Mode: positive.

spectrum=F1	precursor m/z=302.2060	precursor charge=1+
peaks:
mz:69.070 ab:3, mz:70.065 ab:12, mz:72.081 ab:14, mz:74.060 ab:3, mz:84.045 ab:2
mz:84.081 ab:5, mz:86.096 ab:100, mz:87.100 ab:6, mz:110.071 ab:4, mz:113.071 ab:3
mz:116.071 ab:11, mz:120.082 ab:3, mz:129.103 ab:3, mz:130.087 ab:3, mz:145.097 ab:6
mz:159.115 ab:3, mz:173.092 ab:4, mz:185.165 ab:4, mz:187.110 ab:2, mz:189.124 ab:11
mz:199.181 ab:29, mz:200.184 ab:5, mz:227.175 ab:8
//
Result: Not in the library, but it fragments like H-Leu-Ile-OH (CCC(C)C(NC(=O)C(N)CC(C)C)C(=O)O) offset by +57.0215 = +C2H3NO. That gives C14H27N3O4 ([M+H]+). The link is tentative. Retention time: 1.2 min.
Peak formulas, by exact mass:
199.181: C11H23N2O+
189.124: C8H17N2O3+
185.165: C10H21N2O+
173.092: C7H13N2O3+
129.103: C6H13N2O+
116.071: C5H10NO2+
86.096: C5H12N+
84.081: C5H10N+
72.081: C4H10N+
70.065: C4H8N+
69.070: C5H9+

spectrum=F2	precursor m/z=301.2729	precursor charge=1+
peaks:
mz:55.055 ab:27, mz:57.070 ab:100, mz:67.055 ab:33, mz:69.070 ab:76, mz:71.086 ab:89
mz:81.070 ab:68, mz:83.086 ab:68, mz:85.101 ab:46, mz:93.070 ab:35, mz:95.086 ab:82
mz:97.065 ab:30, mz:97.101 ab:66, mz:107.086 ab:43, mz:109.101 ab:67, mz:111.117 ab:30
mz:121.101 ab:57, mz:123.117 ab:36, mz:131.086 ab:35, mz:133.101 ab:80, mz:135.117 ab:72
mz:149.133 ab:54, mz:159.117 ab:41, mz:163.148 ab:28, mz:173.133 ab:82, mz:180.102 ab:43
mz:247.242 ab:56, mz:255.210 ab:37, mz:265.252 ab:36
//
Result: C18H37O3+; most likely C18H36O3 as [M+H]+. No structure assigned. Estimated probability 0.98. Retention time: 5.5 min.
Peak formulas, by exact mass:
265.252: C18H33O+ loss of 2 H2O
247.242: C18H31+ loss of 3 H2O
163.148: C12H19+
149.133: C11H17+
135.117: C10H15+
133.101: C10H13+
123.117: C9H15+
121.101: C9H13+
111.117: C8H15+
109.101: C8H13+
107.086: C8H11+
97.101: C7H13+
97.065: C6H9O+
95.086: C7H11+
93.070: C7H9+
85.101: C6H13+
83.086: C6H11+
81.070: C6H9+
71.086: C5H11+
69.070: C5H9+
67.055: C5H7+
57.070: C4H9+
55.055: C4H7+
Ranked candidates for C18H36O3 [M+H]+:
0.12 7-hydroxyoctadecanoic acid, CCCCCCCCCCCC(O)CCCCCC(=O)O
0.11 10(S)-Hydroxyoctadecanoic acid, CCCCCCCCC(O)CCCCCCCCC(=O)O
0.08 9-hydroxy-octadecanoate, CCCCCCCCCC(O)CCCCCCCC(=O)O
0.05 11-Hydroxystearic acid, CCCCCCCC(O)CCCCCCCCCC(=O)O
0.64 none of these

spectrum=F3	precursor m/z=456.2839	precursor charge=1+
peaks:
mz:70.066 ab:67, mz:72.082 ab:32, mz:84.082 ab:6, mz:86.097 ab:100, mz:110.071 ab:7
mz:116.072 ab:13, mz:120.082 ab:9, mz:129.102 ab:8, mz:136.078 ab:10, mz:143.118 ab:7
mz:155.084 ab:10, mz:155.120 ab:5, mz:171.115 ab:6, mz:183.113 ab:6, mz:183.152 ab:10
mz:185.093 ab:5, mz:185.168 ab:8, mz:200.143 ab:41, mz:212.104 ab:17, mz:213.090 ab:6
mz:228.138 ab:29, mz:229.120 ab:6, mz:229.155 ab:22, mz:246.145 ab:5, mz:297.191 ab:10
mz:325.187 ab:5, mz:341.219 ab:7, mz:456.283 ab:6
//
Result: C21H38N5O6+; most likely C21H37N5O6 as [M+H]+. No structure assigned. Estimated probability 0.91. Retention time: 2.4 min.
Peak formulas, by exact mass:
456.283: precursor
341.219: C16H29N4O4+
325.187: C15H25N4O4+
297.191: C14H25N4O3+
246.145: C10H20N3O4+
229.155: C11H21N2O3+
228.138: C15H18NO+
213.090: C14H13O2+
212.104: C9H14N3O3+
200.143: C14H18N+
185.093: C8H13N2O3+
183.113: C9H15N2O2+
143.118: C7H15N2O+
129.102: C6H13N2O+
110.071: C5H8N3+
86.097: C5H12N+
84.082: C5H10N+
72.082: C4H10N+
70.066: C4H8N+

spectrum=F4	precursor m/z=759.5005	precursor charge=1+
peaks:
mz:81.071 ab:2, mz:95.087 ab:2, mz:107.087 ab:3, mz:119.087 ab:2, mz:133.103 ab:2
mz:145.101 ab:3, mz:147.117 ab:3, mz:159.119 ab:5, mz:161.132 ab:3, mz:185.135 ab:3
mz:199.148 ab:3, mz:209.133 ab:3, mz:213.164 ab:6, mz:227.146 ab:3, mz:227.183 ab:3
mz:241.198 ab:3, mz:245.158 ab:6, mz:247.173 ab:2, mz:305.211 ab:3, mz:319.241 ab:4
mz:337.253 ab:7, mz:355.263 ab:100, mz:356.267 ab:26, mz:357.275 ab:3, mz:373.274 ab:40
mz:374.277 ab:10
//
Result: Not annotated. Retention time: 4.4 min.

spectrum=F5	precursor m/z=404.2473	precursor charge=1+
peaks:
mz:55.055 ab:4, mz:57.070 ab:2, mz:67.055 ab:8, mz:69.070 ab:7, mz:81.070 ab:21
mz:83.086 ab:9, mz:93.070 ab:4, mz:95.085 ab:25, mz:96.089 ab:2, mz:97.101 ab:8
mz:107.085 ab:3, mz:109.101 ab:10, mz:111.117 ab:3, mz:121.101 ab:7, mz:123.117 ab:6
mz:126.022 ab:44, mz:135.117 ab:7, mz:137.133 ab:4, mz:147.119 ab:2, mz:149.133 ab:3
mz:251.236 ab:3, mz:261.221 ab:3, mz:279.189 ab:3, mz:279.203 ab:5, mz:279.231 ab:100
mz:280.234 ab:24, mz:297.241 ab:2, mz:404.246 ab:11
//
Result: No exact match. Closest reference: FA 18:3 amide of taurine ([M+H]+ 386.2360), shifted by +18.0106 (+H2O). Ion formula C20H38NO5S+. The formula is firmer than the structure. Retention time: 5.1 min.
Peak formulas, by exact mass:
404.246: precursor
279.231: C18H31O2+
261.221: C18H29O+
149.133: C11H17+
137.133: C10H17+
135.117: C10H15+
126.022: C2H8NO3S+
123.117: C9H15+
121.101: C9H13+
109.101: C8H13+
107.085: C8H11+
95.085: C7H11+
93.070: C7H9+
81.070: C6H9+
67.055: C5H7+

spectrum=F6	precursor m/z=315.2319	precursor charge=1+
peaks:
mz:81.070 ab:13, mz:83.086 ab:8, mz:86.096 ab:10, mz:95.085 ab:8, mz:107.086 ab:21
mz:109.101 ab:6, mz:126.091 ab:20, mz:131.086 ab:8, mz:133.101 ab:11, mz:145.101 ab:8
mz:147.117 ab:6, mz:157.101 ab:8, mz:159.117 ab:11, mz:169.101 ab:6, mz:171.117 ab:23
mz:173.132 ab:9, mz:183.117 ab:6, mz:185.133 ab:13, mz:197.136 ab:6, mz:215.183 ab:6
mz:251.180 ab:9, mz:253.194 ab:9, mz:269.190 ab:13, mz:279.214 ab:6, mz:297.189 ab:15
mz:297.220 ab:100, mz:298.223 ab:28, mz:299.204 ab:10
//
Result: Precursor ion composition C21H31O2+; no structure assigned. Retention time: 2.9 min.
Peak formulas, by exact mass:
297.220: C21H29O+ loss of H2O
269.190: C19H25O+ loss of C2H6O
253.194: C19H25+ loss of C2H6O2
251.180: C19H23+ loss of C2H8O2
185.133: C14H17+
183.117: C14H15+
173.132: C13H17+
171.117: C13H15+
169.101: C13H13+
159.117: C12H15+
157.101: C12H13+
147.117: C11H15+
145.101: C11H13+
133.101: C10H13+
131.086: C10H11+
109.101: C8H13+
107.086: C8H11+
95.085: C7H11+
83.086: C6H11+
81.070: C6H9+

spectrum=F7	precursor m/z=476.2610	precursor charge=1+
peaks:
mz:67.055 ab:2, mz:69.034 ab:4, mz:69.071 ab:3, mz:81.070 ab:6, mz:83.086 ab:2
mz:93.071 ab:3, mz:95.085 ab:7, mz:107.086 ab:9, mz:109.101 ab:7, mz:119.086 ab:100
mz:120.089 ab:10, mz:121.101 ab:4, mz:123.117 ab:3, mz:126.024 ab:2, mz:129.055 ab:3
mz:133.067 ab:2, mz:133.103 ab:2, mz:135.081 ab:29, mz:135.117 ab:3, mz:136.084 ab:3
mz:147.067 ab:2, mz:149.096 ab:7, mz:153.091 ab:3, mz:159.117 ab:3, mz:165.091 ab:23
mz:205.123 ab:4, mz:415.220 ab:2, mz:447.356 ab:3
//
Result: Best formula C25H35N5O3 as [M+Na]+; not identified further. Retention time: 4.9 min.
Peak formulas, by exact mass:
205.123: C13H17O2+
165.091: C10H13O2+
149.096: C10H13O+
135.081: C9H11O+
121.101: C9H13+
119.086: C9H11+
109.101: C8H13+
107.086: C8H11+
95.085: C7H11+
81.070: C6H9+

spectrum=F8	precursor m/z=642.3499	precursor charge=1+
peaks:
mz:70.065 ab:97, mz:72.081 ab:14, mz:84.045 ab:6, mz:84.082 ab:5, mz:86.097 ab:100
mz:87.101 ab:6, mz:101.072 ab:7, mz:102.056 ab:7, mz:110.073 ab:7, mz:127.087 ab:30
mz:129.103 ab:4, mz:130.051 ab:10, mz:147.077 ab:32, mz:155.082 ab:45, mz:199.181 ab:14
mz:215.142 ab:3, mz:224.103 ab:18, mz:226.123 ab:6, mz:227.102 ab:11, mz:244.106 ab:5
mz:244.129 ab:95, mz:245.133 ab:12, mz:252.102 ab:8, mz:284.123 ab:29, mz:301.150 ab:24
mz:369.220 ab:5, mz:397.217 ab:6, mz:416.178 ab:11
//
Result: C28H48N7O10+; most likely C28H47N7O10 as [M+H]+. No structure assigned. Estimated probability 0.99. Retention time: 1.9 min.
Peak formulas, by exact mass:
416.178: C16H26N5O8+
397.217: C16H33N2O9+
284.123: C12H18N3O5+
252.102: C16H14NO2+
227.102: C10H15N2O4+
226.123: C15H16NO+
224.103: C10H14N3O3+
199.181: C11H23N2O+
155.082: C7H11N2O2+
147.077: C5H11N2O3+
130.051: C5H8NO3+
127.087: C6H11N2O+
102.056: C4H8NO2+
86.097: C5H12N+
84.082: C5H10N+
84.045: C4H6NO+
72.081: C4H10N+
70.065: C4H8N+

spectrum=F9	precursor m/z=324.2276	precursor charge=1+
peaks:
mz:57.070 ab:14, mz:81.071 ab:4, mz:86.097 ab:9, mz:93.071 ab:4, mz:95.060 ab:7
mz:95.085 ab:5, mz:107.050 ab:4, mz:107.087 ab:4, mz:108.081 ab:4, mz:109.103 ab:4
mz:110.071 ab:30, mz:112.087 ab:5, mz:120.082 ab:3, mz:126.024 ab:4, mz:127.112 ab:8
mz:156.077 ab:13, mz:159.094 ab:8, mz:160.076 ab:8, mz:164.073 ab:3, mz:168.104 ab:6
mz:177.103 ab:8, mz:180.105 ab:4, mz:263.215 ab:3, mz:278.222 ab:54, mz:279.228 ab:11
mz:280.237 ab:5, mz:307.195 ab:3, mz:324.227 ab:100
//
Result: C17H30N3O3+; most likely C17H29N3O3 as [M+H]+. No structure assigned. Estimated probability 0.98. Retention time: 3.0 min.
Peak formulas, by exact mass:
324.227: precursor
280.237: C16H30N3O+ loss of CO2
278.222: C16H28N3O+ loss of CH2O2
177.103: C10H13N2O+
160.076: C10H10NO+
156.077: C6H10N3O2+
127.112: C8H15O+
112.087: C5H10N3+
110.071: C5H8N3+
108.081: C7H10N+
107.087: C8H11+
107.050: C7H7O+
95.085: C7H11+
95.060: C5H7N2+
93.071: C7H9+
86.097: C5H12N+
81.071: C6H9+
57.070: C4H9+
Ranked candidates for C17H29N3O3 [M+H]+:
0.15 His-C11:0, CCCCCCCCCCC(=O)NC(Cc1ncc[nH]1)C(=O)O
0.03 3-(1H-imidazol-5-yl)-2-(undecanoylamino)propanoic acid, CCCCCCCCCCC(=O)NC(Cc1cnc[nH]1)C(=O)O (in silico)
0.82 none of these

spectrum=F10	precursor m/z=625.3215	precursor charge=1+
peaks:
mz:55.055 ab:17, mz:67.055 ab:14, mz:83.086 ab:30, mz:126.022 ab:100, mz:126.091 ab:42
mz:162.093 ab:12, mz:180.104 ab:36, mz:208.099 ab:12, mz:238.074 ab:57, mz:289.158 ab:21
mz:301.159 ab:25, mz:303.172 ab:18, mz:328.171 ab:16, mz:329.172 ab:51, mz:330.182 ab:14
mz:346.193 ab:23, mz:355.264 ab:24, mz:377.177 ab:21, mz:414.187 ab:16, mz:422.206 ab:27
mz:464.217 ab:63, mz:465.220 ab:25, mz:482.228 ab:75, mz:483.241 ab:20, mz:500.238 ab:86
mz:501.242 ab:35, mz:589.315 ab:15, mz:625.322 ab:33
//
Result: C33H45N4O8+; most likely C33H44N4O8 as [M+H]+. No structure assigned. Estimated probability 0.90. Retention time: 4.0 min.
Peak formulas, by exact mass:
625.322: precursor
500.238: C26H34N3O7+
482.228: C26H32N3O6+
464.217: C26H30N3O5+
422.206: C24H28N3O4+
414.187: C18H28N3O8+
377.177: C24H25O4+
355.264: C24H35O2+
346.193: C22H24N3O+
330.182: C18H24N3O3+
329.172: C15H25N2O6+
289.158: C21H21O+
238.074: C14H10N2O2+•
208.099: C14H12N2+•
126.091: C7H12NO+
83.086: C6H11+
67.055: C5H7+
55.055: C4H7+

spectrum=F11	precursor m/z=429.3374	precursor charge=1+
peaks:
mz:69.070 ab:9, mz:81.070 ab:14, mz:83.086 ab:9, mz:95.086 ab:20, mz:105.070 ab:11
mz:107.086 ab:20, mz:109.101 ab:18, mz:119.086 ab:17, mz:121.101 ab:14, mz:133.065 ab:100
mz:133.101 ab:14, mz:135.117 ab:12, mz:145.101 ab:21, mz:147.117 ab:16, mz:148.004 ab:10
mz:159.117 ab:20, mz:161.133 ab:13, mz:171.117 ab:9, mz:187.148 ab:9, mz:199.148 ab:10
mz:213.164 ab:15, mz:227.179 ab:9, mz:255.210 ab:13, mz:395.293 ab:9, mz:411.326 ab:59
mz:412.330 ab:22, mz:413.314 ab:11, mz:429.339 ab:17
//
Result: The ion is C28H45O3+. Estimated probability 0.96. Retention time: 4.9 min.
Peak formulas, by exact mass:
429.339: precursor
411.326: C28H43O2+ loss of H2O
395.293: C27H39O2+ loss of CH6O
255.210: C19H27+
227.179: C17H23+
213.164: C16H21+
199.148: C15H19+
187.148: C14H19+
171.117: C13H15+
161.133: C12H17+
159.117: C12H15+
147.117: C11H15+
145.101: C11H13+
135.117: C10H15+
133.101: C10H13+
133.065: C9H9O+
121.101: C9H13+
119.086: C9H11+
109.101: C8H13+
107.086: C8H11+
105.070: C8H9+
95.086: C7H11+
83.086: C6H11+
81.070: C6H9+
69.070: C5H9+

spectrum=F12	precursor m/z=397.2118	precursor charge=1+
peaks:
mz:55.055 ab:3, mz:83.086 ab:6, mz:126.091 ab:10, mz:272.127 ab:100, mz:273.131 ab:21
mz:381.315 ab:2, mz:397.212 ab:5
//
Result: No confident match or formula. Retention time: 3.9 min.

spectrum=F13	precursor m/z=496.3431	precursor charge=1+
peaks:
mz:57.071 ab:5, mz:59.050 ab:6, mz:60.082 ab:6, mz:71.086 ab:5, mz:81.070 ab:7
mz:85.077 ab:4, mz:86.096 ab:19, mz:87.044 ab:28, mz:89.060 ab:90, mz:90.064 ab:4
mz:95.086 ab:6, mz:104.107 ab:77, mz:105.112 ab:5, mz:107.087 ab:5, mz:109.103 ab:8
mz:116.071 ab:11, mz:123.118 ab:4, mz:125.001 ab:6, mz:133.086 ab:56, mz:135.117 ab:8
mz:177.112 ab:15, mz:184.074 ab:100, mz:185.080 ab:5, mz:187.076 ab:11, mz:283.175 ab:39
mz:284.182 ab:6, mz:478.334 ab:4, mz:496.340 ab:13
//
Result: The ion is C24H51NO7P+. Likely class: Glycerophospholipids. Estimated probability 0.99. Retention time: 5.7 min.
Peak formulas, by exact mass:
496.340: precursor
187.076: C12H11O2+
184.074: C5H15NO4P+
135.117: C10H15+
116.071: C5H10NO2+
107.087: C8H11+
104.107: C5H14NO+
95.086: C7H11+
87.044: C4H7O2+
86.096: C5H12N+
81.070: C6H9+
71.086: C5H11+
60.082: C3H10N+
59.050: C3H7O+
57.071: C4H9+

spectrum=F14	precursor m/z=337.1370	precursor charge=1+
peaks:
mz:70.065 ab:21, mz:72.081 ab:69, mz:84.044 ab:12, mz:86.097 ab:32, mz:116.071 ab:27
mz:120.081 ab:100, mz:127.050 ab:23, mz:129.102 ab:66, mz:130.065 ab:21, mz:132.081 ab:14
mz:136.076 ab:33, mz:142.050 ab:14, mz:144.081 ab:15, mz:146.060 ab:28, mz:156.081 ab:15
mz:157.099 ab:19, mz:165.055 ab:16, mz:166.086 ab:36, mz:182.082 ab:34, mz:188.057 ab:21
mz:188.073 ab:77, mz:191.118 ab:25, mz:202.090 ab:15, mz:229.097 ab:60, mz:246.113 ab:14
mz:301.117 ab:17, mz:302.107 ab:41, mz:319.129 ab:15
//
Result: C16H21N2O6+; most likely C16H20N2O6 as [M+H]+. No structure assigned. Estimated probability 0.92. Retention time: 1.1 min.
Peak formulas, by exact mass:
319.129: C16H19N2O5+ loss of H2O
301.117: C16H17N2O4+ loss of 2 H2O
246.113: C14H16NO3+ loss of C2H5NO3
229.097: C13H13N2O2+
191.118: C11H15N2O+
188.057: C10H8N2O2+•
182.082: C9H12NO3+
166.086: C9H12NO2+
165.055: C9H9O3+
156.081: C11H10N+
146.060: C9H8NO+
144.081: C10H10N+
142.050: C6H8NO3+
136.076: C8H10NO+
132.081: C9H10N+
130.065: C9H8N+
129.102: C6H13N2O+
127.050: C5H7N2O2+
120.081: C8H10N+
116.071: C5H10NO2+
86.097: C5H12N+
84.044: C4H6NO+
72.081: C4H10N+
70.065: C4H8N+

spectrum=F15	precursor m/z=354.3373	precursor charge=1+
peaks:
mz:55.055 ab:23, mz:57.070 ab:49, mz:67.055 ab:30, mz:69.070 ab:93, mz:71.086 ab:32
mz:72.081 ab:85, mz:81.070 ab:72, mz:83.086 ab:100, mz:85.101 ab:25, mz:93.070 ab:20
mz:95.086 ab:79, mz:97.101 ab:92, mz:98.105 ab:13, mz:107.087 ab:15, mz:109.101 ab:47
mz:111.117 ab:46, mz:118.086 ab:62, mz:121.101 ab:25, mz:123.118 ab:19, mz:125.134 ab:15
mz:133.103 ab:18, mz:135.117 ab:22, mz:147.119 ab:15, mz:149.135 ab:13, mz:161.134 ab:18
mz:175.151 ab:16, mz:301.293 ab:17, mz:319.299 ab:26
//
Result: The ion is C22H44NO2+. Estimated probability 1.00. Retention time: 5.8 min.
Peak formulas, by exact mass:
319.299: C22H39O+ loss of H2O + NH3
135.117: C10H15+
121.101: C9H13+
118.086: C5H12NO2+
111.117: C8H15+
109.101: C8H13+
107.087: C8H11+
97.101: C7H13+
95.086: C7H11+
93.070: C7H9+
85.101: C6H13+
83.086: C6H11+
81.070: C6H9+
72.081: C4H10N+
71.086: C5H11+
69.070: C5H9+
67.055: C5H7+
57.070: C4H9+
55.055: C4H7+

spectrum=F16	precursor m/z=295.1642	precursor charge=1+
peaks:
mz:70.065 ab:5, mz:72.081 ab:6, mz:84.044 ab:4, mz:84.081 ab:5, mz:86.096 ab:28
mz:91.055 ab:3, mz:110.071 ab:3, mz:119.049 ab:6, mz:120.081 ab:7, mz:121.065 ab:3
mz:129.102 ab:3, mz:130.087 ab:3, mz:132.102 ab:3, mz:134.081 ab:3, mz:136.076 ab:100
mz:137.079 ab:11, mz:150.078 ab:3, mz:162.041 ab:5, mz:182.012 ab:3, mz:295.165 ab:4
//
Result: [M+H]+ of C15H22N2O4: H-Tyr-Ile-OH, CCC(C)C(NC(=O)C(N)Cc1ccc(O)cc1)C(=O)O, or an isomer much like it. Estimated probability 0.92. Retention time: 1.7 min.
Peak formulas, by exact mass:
295.165: precursor
136.076: C8H10NO+
120.081: C8H10N+
119.049: C8H7O+
86.096: C5H12N+
84.081: C5H10N+
84.044: C4H6NO+
72.081: C4H10N+
70.065: C4H8N+
Ranked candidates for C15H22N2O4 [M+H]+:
0.16 H-Tyr-Ile-OH, CCC(C)C(NC(=O)C(N)Cc1ccc(O)cc1)C(=O)O
0.09 H-Tyr-Leu-OH, CC(C)CC(NC(=O)C(N)Cc1ccc(O)cc1)C(=O)O
0.75 none of these

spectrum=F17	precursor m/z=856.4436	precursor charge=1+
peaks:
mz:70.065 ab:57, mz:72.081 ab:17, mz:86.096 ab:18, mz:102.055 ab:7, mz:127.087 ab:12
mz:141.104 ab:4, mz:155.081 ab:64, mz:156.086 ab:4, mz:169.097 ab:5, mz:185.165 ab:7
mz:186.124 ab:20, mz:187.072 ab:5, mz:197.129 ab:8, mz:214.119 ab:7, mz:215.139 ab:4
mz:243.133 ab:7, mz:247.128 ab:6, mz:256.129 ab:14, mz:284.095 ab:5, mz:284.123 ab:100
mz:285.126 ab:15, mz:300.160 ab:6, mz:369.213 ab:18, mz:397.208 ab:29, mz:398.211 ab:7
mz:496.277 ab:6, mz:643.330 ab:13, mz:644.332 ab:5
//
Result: C37H62N9O14+; most likely C37H61N9O14 as [M+H]+. No structure assigned. Estimated probability 0.97. Retention time: 2.3 min.
Peak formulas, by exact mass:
300.160: C18H22NO3+
256.129: C11H18N3O4+
247.128: C10H19N2O5+
243.133: C11H19N2O4+
214.119: C9H16N3O3+
197.129: C10H17N2O2+
186.124: C8H16N3O2+
185.165: C10H21N2O+
169.097: C8H13N2O2+
155.081: C7H11N2O2+
127.087: C6H11N2O+
102.055: C4H8NO2+
86.096: C5H12N+
72.081: C4H10N+
70.065: C4H8N+

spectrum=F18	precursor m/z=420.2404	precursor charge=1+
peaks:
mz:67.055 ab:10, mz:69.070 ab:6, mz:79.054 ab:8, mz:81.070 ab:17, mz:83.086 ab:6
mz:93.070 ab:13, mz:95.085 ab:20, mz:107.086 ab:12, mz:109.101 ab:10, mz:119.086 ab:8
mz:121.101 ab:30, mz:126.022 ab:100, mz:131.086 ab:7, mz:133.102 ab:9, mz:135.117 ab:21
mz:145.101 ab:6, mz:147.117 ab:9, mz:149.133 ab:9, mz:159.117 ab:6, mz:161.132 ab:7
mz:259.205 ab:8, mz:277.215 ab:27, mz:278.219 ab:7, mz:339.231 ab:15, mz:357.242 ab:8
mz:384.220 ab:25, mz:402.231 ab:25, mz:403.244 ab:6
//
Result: C20H38NO6S+; most likely C20H37NO6S as [M+H]+. No structure assigned. Estimated probability 0.84. Retention time: 4.5 min.
Peak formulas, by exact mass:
402.231: C20H36NO5S+ loss of H2O
384.220: C20H34NO4S+ loss of 2 H2O
277.215: C18H29O2+
259.205: C18H27O+
161.132: C12H17+
159.117: C12H15+
149.133: C11H17+
147.117: C11H15+
145.101: C11H13+
135.117: C10H15+
133.102: C10H13+
131.086: C10H11+
126.022: C2H8NO3S+
121.101: C9H13+
119.086: C9H11+
109.101: C8H13+
107.086: C8H11+
95.085: C7H11+
93.070: C7H9+
83.086: C6H11+
81.070: C6H9+
79.054: C6H7+
69.070: C5H9+
67.055: C5H7+

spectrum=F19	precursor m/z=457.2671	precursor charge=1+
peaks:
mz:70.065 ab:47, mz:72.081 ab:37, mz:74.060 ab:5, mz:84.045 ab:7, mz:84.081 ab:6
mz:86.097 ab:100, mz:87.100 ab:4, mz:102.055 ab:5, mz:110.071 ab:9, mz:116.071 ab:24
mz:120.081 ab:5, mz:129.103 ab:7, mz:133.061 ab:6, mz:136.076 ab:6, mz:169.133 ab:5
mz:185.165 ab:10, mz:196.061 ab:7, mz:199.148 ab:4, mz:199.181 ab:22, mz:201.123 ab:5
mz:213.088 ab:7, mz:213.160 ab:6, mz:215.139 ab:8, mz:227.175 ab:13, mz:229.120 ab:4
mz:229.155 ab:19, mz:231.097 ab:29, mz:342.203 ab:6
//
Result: C21H37N4O7+; most likely C21H36N4O7 as [M+H]+. No structure assigned. Estimated probability 0.99. Retention time: 1.9 min.
Peak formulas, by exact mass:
342.203: C16H28N3O5+
231.097: C9H15N2O5+
229.155: C11H21N2O3+
227.175: C12H23N2O2+
215.139: C10H19N2O3+
213.160: C11H21N2O2+
213.088: C9H13N2O4+
201.123: C9H17N2O3+
199.181: C11H23N2O+
196.061: C9H10NO4+
185.165: C10H21N2O+
169.133: C9H17N2O+
136.076: C8H10NO+
133.061: C4H9N2O3+
129.103: C6H13N2O+
120.081: C8H10N+
116.071: C5H10NO2+
110.071: C5H8N3+
102.055: C4H8NO2+
86.097: C5H12N+
84.081: C5H10N+
84.045: C4H6NO+
74.060: C3H8NO+
72.081: C4H10N+
70.065: C4H8N+

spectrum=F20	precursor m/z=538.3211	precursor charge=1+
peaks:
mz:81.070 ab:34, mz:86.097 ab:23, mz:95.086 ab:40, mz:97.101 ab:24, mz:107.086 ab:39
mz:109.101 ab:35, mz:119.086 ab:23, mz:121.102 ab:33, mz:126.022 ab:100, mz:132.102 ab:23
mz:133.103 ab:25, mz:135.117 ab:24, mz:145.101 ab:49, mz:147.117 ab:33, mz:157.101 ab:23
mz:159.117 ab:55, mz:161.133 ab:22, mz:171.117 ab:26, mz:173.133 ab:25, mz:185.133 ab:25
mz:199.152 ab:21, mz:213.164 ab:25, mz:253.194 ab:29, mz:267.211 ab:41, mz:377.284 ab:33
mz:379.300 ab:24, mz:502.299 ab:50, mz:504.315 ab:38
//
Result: Tentative composition C29H48NO6S+. Estimated probability 0.53. Retention time: 4.2 min.
Peak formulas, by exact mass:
502.299: C29H44NO4S+ loss of 2 H2O
379.300: C27H39O+
377.284: C27H37O+
267.211: C20H27+
253.194: C19H25+
213.164: C16H21+
199.152: C12H23S+
185.133: C14H17+
173.133: C13H17+
171.117: C13H15+
161.133: C12H17+
159.117: C12H15+
157.101: C12H13+
147.117: C11H15+
145.101: C11H13+
135.117: C10H15+
132.102: C6H14NO2+
126.022: C2H8NO3S+
121.102: C9H13+
119.086: C9H11+
109.101: C8H13+
107.086: C8H11+
97.101: C7H13+
95.086: C7H11+
86.097: C5H12N+
81.070: C6H9+

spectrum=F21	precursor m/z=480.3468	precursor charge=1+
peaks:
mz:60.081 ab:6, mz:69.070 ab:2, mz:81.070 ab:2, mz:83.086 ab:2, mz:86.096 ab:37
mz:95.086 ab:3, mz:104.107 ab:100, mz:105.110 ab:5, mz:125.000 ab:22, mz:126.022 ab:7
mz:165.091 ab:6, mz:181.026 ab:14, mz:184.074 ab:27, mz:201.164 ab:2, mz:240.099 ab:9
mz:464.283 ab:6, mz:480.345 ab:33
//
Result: The ion is C24H51NO6P+. Estimated probability 1.00. Retention time: 5.3 min.
Peak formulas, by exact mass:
480.345: precursor
240.099: C8H19NO5P+
184.074: C5H15NO4P+
181.026: C5H10O5P+
165.091: C10H13O2+
125.000: C2H6O4P+
104.107: C5H14NO+
86.096: C5H12N+
60.081: C3H10N+

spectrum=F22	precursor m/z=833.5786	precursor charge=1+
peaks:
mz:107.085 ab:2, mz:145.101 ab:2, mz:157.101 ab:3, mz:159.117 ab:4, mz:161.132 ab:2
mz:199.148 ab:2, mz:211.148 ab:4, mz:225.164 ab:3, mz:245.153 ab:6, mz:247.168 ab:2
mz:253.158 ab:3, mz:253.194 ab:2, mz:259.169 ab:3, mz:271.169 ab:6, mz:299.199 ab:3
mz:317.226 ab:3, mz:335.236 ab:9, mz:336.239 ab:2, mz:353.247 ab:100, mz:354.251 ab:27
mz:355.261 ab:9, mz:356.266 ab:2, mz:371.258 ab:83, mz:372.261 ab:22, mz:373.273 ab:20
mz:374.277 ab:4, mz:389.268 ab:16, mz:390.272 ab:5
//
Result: Unknown. Retention time: 3.9 min.

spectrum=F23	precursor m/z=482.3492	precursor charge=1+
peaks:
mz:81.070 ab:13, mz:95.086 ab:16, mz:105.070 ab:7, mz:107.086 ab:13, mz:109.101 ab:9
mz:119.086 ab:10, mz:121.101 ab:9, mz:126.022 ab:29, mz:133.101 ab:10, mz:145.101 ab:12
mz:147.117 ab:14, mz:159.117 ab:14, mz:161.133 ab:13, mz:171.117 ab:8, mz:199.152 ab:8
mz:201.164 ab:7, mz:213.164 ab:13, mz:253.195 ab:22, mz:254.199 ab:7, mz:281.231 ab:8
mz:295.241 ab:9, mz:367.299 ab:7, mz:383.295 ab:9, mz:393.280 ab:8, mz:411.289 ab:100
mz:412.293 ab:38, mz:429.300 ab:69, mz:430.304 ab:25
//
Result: C27H48NO6+; most likely C27H44O6 as [M+NH4]+. No structure assigned. Estimated probability 0.99. Retention time: 4.7 min.
Peak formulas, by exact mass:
429.300: C27H41O4+ loss of 2 H2O + NH3
411.289: C27H39O3+ loss of H9NO3
393.280: C27H37O2+ loss of H11NO4
383.295: C26H39O2+ loss of CH9NO4
367.299: C26H39O+
253.195: C19H25+
213.164: C16H21+
201.164: C15H21+
171.117: C13H15+
161.133: C12H17+
159.117: C12H15+
147.117: C11H15+
145.101: C11H13+
133.101: C10H13+
121.101: C9H13+
119.086: C9H11+
109.101: C8H13+
107.086: C8H11+
105.070: C8H9+
95.086: C7H11+
81.070: C6H9+

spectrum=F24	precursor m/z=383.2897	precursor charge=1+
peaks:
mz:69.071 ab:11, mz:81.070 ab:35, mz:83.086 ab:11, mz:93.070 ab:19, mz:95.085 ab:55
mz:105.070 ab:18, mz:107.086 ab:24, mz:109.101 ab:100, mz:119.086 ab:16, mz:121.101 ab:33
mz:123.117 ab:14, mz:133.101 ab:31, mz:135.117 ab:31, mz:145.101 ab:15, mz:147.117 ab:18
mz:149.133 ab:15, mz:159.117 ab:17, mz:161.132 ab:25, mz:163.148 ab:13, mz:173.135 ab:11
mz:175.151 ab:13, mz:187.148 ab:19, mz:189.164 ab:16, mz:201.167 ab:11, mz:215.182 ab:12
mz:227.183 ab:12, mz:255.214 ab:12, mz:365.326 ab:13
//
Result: Best formula C24H40O2 as [M+Na]+; not identified further. Retention time: 4.6 min.
Peak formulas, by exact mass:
189.164: C14H21+
187.148: C14H19+
163.148: C12H19+
161.132: C12H17+
159.117: C12H15+
149.133: C11H17+
147.117: C11H15+
145.101: C11H13+
135.117: C10H15+
133.101: C10H13+
123.117: C9H15+
121.101: C9H13+
119.086: C9H11+
109.101: C8H13+
107.086: C8H11+
105.070: C8H9+
95.085: C7H11+
93.070: C7H9+
83.086: C6H11+
81.070: C6H9+
69.071: C5H9+

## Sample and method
Organism: Mus musculus
Mass spectrometer: Q-Exactive
Preparation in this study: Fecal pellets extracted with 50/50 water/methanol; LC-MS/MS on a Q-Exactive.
Time: collection 2
Genotype: LDLR knockout
Dose: 8 weeks
Material: feces
Cage: 1
Extract: 50/50 water/methanol
Latitude and longitude as deposited: 32.84 N, 117.26 W
Setting: In chamber
Treatment: intermittent hypoxia (IHH)
Medium: high-fat diet
Data set: Mouse Fecal Metabolites
Tags: Mouse, Fecal, Feces
Accession: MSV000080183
